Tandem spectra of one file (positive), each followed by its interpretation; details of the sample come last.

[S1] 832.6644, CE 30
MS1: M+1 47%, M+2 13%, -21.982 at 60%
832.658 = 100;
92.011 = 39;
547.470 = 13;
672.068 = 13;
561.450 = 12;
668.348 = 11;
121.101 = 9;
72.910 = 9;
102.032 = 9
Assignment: [M+Na]+ of HexCer 42:2;O2, C48H91NO8. This ion alone may not settle the call. RT = 21.7 min.
Annotated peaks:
- 92.011: C3H3NNaO+
- 102.032: C5H5NNa+
- 121.101: C9H13+
- 832.658: C48H91NNaO8+ precursor

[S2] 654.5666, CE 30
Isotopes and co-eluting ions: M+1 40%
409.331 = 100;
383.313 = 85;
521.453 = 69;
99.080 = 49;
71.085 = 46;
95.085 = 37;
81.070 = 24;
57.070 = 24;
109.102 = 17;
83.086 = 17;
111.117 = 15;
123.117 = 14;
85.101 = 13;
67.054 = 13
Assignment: Level 3: TG 36:1 | C39H72O6 | [M+NH4]+. RT = 21.7 min.
Annotated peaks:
- 57.070: C4H9+
- 67.054: C5H7+
- 71.085: C5H11+
- 81.070: C6H9+
- 83.086: C6H11+
- 85.101: C6H13+
- 95.085: C7H11+
- 99.080: C6H11O+
- 109.102: C8H13+
- 111.117: C8H15+
- 123.117: C9H15+
- 383.313: C23H43O4+
- 409.331: C25H45O4+
- 521.453: C33H61O4+

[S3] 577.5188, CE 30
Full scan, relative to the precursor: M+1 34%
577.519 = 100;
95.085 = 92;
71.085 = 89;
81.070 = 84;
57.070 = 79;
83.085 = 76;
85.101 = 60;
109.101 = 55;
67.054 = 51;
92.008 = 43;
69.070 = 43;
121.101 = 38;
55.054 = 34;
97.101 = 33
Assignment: The ion is C37H69O4+. RT = 21.6 min.
Annotated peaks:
- 55.054: C4H7+
- 57.070: C4H9+
- 67.054: C5H7+
- 69.070: C5H9+
- 71.085: C5H11+
- 81.070: C6H9+
- 83.085: C6H11+
- 85.101: C6H13+
- 95.085: C7H11+
- 97.101: C7H13+
- 109.101: C8H13+
- 121.101: C9H13+
- 577.519: C37H69O4+ precursor

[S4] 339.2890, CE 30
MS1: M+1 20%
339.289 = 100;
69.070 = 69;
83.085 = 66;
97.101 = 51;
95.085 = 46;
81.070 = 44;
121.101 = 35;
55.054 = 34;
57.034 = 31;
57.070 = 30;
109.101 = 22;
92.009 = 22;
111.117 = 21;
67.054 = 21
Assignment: The ion is C21H39O3+. Possibly formed in the source. RT = 21.5 min.
Annotated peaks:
- 55.054: C4H7+
- 57.034: C3H5O+
- 57.070: C4H9+
- 67.054: C5H7+
- 69.070: C5H9+
- 81.070: C6H9+
- 83.085: C6H11+
- 95.085: C7H11+
- 97.101: C7H13+
- 109.101: C8H13+
- 111.117: C8H15+
- 121.101: C9H13+
- 339.289: C21H39O3+ precursor

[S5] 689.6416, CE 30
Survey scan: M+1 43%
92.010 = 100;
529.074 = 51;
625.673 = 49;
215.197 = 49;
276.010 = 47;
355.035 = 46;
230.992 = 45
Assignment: Unassigned. RT = 21.8 min

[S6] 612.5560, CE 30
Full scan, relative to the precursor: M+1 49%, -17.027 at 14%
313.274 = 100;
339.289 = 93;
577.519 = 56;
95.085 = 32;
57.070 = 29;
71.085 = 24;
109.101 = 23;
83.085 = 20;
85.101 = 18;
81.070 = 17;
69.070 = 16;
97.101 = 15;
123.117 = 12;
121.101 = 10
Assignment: Head-group and chain ions give diacylglycerol: DG 16:0_18:1, C37H70O5, [M+NH4]+. RT = 21.5 min.
Annotated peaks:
- 57.070: C4H9+
- 69.070: C5H9+
- 71.085: C5H11+
- 81.070: C6H9+
- 83.085: C6H11+
- 85.101: C6H13+
- 95.085: C7H11+
- 97.101: C7H13+
- 109.101: C8H13+
- 121.101: C9H13+
- 123.117: C9H15+
- 313.274: C19H37O3+
- 339.289: C21H39O3+
- 577.519: C37H69O4+ (H2O + NH3 lost)

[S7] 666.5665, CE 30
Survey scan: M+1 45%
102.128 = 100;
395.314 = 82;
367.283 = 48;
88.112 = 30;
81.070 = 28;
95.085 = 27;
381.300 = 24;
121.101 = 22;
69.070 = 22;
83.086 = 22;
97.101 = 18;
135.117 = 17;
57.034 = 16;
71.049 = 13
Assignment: The ion is C40H76NO6+. RT = 21.6 min.
Annotated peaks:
- 57.034: C3H5O+
- 69.070: C5H9+
- 71.049: C4H7O+
- 81.070: C6H9+
- 83.086: C6H11+
- 95.085: C7H11+
- 97.101: C7H13+
- 121.101: C9H13+
- 135.117: C10H15+
- 367.283: C22H39O4+
- 381.300: C23H41O4+
- 395.314: C24H43O4+

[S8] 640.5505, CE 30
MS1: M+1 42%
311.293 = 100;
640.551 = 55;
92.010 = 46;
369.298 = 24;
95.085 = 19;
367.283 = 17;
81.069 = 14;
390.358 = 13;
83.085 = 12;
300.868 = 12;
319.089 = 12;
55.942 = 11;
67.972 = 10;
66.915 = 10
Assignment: Ion formula probably C38H74NO6+. RT = 21.8 min.
Annotated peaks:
- 81.069: C6H9+
- 83.085: C6H11+
- 95.085: C7H11+
- 311.293: C20H39O2+
- 367.283: C22H39O4+
- 369.298: C22H41O4+
- 390.358: C22H48NO4+
- 640.551: C38H74NO6+ precursor

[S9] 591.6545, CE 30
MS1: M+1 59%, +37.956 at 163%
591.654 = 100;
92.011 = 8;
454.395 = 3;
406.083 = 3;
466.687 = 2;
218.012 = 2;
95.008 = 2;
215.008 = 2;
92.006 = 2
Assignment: No annotation. RT = 21.8 min

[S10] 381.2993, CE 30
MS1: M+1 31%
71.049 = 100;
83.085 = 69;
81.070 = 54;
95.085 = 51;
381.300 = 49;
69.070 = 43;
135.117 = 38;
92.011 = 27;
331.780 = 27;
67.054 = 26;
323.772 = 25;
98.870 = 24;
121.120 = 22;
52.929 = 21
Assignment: The ion is C23H41O4+. Possibly formed in the source. RT = 21.8 min.
Annotated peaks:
- 67.054: C5H7+
- 69.070: C5H9+
- 71.049: C4H7O+
- 81.070: C6H9+
- 83.085: C6H11+
- 95.085: C7H11+
- 135.117: C10H15+
- 381.300: C23H41O4+ precursor

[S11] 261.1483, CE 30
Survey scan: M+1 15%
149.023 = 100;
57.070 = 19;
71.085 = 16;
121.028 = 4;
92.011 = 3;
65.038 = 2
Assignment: The ion is C16H21O3+. RT = 21.7 min.
Annotated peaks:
- 57.070: C4H9+
- 71.085: C5H11+
- 149.023: C8H5O3+

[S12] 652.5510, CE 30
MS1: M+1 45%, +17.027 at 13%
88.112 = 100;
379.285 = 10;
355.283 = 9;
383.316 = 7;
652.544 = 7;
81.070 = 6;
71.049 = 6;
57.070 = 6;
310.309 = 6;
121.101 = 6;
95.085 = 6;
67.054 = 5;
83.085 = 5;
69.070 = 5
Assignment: The ion is C39H74NO6+. Class: Glycerolipids. RT = 21.5 min.
Annotated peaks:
- 57.070: C4H9+
- 67.054: C5H7+
- 69.070: C5H9+
- 71.049: C4H7O+
- 81.070: C6H9+
- 83.085: C6H11+
- 95.085: C7H11+
- 121.101: C9H13+
- 310.309: C20H40NO+
- 355.283: C21H39O4+
- 379.285: C23H39O4+
- 383.316: C23H43O4+
- 652.544: C39H74NO6+ precursor

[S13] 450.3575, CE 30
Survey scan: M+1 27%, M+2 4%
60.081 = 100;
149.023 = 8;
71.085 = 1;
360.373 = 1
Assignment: The ion is C27H48NO4+. RT = 21.5 min.
Annotated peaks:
- 60.081: C3H10N+
- 149.023: C8H5O3+

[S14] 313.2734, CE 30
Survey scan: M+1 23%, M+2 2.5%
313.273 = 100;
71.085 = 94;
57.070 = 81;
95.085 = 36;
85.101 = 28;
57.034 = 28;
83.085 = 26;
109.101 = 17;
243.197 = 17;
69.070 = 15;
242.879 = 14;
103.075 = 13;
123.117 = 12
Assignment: The ion is C19H37O3+. RT = 21.7 min.
Annotated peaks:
- 57.034: C3H5O+
- 57.070: C4H9+
- 69.070: C5H9+
- 71.085: C5H11+
- 83.085: C6H11+
- 85.101: C6H13+
- 95.085: C7H11+
- 103.075: C5H11O2+
- 109.101: C8H13+
- 123.117: C9H15+
- 313.273: C19H37O3+ precursor

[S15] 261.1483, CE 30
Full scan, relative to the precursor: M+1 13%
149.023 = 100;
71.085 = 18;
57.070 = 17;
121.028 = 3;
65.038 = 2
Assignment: The ion is C16H21O3+. RT = 21.5 min.
Annotated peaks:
- 57.070: C4H9+
- 71.085: C5H11+
- 149.023: C8H5O3+

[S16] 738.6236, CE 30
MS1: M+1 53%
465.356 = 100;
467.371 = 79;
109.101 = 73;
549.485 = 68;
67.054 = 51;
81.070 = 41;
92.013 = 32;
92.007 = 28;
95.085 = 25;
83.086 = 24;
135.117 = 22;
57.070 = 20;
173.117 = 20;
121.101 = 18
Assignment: The ion is C44H84NO7+. RT = 21.4 min.
Annotated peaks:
- 57.070: C4H9+
- 67.054: C5H7+
- 81.070: C6H9+
- 83.086: C6H11+
- 95.085: C7H11+
- 109.101: C8H13+
- 121.101: C9H13+
- 135.117: C10H15+
- 173.117: C9H17O3+
- 465.356: C28H49O5+
- 467.371: C28H51O5+
- 549.485: C35H65O4+

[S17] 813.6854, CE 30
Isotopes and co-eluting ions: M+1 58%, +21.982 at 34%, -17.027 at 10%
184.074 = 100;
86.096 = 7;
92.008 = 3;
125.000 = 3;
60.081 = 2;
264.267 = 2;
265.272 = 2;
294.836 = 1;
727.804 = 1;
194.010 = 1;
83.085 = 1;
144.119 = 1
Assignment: Lipid: SM 42:2;O2 (C47H93N2O6P, [M+H]+). Only the total of carbons and double bonds is known. RT = 21.7 min.
Annotated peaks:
- 86.096: C5H12N+
- 184.074: C5H15NO4P+

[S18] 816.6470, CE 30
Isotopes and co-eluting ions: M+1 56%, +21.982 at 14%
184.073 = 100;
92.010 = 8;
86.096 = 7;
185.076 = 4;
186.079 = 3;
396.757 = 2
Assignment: PC 38:1, C46H90NO8P, [M+H]+; phosphatidylcholine by its class-specific fragments. RT = 21.6 min.
Annotated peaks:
- 86.096: C5H12N+
- 184.073: C5H15NO4P+

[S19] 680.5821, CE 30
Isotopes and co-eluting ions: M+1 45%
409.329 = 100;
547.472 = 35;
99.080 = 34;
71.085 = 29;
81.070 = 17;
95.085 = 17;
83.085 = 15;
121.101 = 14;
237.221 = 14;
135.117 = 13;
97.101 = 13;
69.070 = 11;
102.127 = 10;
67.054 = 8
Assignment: triacylglycerol; TG 38:2; C41H74O6; [M+NH4]+. Sum composition; the individual chains are not resolved. RT = 21.8 min.
Annotated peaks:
- 67.054: C5H7+
- 69.070: C5H9+
- 71.085: C5H11+
- 81.070: C6H9+
- 83.085: C6H11+
- 95.085: C7H11+
- 97.101: C7H13+
- 99.080: C6H11O+
- 102.127: C6H16N+
- 121.101: C9H13+
- 135.117: C10H15+
- 237.221: C16H29O+
- 409.329: C25H45O4+
- 547.472: C35H63O4+

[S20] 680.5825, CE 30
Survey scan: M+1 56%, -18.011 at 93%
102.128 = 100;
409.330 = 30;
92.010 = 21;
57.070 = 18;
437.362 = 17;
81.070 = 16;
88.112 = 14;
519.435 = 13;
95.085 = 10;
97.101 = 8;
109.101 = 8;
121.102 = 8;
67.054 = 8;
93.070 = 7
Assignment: The ion is C41H78NO6+. Class: Glycerolipids. RT = 21.7 min.
Annotated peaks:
- 57.070: C4H9+
- 67.054: C5H7+
- 81.070: C6H9+
- 93.070: C7H9+
- 95.085: C7H11+
- 97.101: C7H13+
- 109.101: C8H13+
- 121.102: C9H13+
- 409.330: C25H45O4+
- 437.362: C27H49O4+

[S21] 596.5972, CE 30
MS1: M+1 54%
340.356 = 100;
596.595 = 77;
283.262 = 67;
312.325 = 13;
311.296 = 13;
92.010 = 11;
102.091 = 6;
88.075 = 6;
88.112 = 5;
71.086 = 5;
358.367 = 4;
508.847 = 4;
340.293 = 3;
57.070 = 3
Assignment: The ion is C38H78NO3+. RT = 21.6 min.
Annotated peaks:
- 71.086: C5H11+
- 283.262: C18H35O2+
- 312.325: C20H42NO+
- 340.356: C22H46NO+
- 596.595: C38H78NO3+ precursor

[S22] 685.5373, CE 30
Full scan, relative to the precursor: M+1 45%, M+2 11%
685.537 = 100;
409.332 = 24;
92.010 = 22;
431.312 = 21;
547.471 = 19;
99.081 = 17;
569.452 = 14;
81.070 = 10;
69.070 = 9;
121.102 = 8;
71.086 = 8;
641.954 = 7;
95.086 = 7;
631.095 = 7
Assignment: Ion formula probably C41H74NaO6+. RT = 21.8 min.
Annotated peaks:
- 69.070: C5H9+
- 71.086: C5H11+
- 81.070: C6H9+
- 95.086: C7H11+
- 99.081: C6H11O+
- 409.332: C25H45O4+
- 431.312: C25H44NaO4+
- 547.471: C35H63O4+
- 569.452: C35H62NaO4+
- 685.537: C41H74NaO6+ precursor

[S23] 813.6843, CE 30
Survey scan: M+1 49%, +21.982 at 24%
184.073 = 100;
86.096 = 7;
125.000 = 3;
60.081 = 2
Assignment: [M+H]+ of SM 42:2;O2, C47H93N2O6P. RT = 21.8 min.
Annotated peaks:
- 86.096: C5H12N+
- 184.073: C5H15NO4P+

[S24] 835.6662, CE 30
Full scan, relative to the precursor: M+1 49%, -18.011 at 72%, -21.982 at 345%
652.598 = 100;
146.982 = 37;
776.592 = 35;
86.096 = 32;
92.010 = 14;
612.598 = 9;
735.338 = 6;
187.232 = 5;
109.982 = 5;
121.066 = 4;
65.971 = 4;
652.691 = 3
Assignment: [M+Na]+ of SM 42:2;O2, C47H93N2O6P. RT = 21.4 min.
Annotated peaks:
- 86.096: C5H12N+
- 92.010: C3H3NNaO+
- 146.982: C2H5NaO4P+
- 652.598: C42H79NNaO2+
- 776.592: C44H84NNaO6P+ (C3H9N lost)

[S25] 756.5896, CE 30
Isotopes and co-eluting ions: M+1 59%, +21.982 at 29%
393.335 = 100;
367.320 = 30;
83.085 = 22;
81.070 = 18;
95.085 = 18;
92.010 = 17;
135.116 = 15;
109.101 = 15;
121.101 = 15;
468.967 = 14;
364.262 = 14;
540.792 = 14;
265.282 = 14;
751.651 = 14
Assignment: [M+H]+ of PE O-38:3, C43H82NO7P. RT = 21.5 min.
Annotated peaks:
- 81.070: C6H9+
- 83.085: C6H11+
- 95.085: C7H11+
- 109.101: C8H13+
- 121.101: C9H13+
- 135.116: C10H15+
- 367.320: C23H43O3+
- 393.335: C25H45O3+

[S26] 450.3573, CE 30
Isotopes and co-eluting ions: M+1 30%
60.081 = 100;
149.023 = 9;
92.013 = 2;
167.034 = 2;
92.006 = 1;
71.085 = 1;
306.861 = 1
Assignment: The ion is C27H48NO4+. RT = 21.6 min.
Annotated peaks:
- 60.081: C3H10N+
- 149.023: C8H5O3+

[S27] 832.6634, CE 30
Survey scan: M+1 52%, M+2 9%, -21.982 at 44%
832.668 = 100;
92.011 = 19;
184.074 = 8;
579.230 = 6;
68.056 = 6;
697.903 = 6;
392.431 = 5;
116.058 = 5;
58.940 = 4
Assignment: Unknown. RT = 21.6 min

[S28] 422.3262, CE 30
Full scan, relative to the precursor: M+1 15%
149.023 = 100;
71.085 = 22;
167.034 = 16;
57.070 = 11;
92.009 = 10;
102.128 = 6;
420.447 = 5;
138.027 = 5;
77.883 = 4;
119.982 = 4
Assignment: Ion C25H44NO4+, likely [M+NH4]+ of C25H40O4; structure open. RT = 21.7 min.
Annotated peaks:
- 57.070: C4H9+
- 71.085: C5H11+
- 149.023: C8H5O3+
- 167.034: C8H7O4+

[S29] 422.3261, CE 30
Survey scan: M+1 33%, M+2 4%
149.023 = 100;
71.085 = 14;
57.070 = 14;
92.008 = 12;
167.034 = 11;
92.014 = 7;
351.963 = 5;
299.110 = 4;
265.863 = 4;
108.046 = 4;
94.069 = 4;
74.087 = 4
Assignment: Ion C25H44NO4+, likely [M+NH4]+ of C25H40O4; structure open. RT = 21.5 min.
Annotated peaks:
- 57.070: C4H9+
- 71.085: C5H11+
- 149.023: C8H5O3+
- 167.034: C8H7O4+

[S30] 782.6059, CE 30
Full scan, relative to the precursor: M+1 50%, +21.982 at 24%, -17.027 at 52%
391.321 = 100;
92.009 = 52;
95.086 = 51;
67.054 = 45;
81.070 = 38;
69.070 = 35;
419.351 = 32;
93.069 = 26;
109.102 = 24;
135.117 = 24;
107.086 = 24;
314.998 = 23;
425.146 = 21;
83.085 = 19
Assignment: The ion is C45H85NO7P+. Class: Glycerophospholipids. RT = 21.7 min.
Annotated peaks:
- 67.054: C5H7+
- 69.070: C5H9+
- 81.070: C6H9+
- 83.085: C6H11+
- 93.069: C7H9+
- 95.086: C7H11+
- 107.086: C8H11+
- 109.102: C8H13+
- 135.117: C10H15+
- 391.321: C25H43O3+
- 419.351: C27H47O3+

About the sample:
Species: Mus musculus
Acquired on: Thermo Q Exactive Orbitrap
Sample metadata: strain: 3T3-L1; treatment: iso-FA 16:0[D7] tracer; material: differentiated adipocytes (cultured cells); dose: 100 uM; genotype: Bckdha knockout; time: 96 h; cobalamin: 500 nM
Dataset: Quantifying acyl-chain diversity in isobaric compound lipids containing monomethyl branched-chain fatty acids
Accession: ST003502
